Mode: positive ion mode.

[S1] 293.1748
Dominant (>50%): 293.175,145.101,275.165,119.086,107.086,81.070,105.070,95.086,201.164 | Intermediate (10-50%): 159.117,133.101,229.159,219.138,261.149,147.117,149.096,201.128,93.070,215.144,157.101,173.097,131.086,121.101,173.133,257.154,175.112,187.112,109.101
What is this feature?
Composition C17H25O4+; not identified further. It comes off at 8.6 min.

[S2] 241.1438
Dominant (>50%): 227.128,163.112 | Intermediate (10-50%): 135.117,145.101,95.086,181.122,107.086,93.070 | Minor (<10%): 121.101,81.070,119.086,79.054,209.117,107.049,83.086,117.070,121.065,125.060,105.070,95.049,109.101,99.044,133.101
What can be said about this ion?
Likely formula C13H20O4 ([M+H]+, ion C13H21O4+). It comes off at 8.6 min.

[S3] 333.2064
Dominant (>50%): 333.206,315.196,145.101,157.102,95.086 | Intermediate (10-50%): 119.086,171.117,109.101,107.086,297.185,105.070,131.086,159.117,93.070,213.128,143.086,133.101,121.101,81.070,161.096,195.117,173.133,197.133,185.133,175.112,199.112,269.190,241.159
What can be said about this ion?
Composition C20H29O4+; not identified further. It comes off at 8.6 min.

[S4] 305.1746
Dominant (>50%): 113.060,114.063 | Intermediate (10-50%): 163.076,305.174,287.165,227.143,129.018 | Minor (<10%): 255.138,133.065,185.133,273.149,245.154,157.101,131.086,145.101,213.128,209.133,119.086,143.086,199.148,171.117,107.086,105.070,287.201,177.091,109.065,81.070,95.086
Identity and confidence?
Composition C18H25O4+; not identified further. It comes off at 8.6 min.

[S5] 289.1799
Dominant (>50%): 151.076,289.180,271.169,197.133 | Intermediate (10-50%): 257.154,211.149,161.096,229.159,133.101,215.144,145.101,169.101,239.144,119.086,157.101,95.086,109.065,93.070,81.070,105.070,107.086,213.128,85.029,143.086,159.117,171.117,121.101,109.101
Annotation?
Composition C18H25O3+; not identified further. It comes off at 8.6 min.

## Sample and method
Source given for the study: environmental samples
Instrument: Q Exactive
Material: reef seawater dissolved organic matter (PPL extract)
Extract: solid-phase extraction (PPL)
Setting: coral reef, Moorea
Data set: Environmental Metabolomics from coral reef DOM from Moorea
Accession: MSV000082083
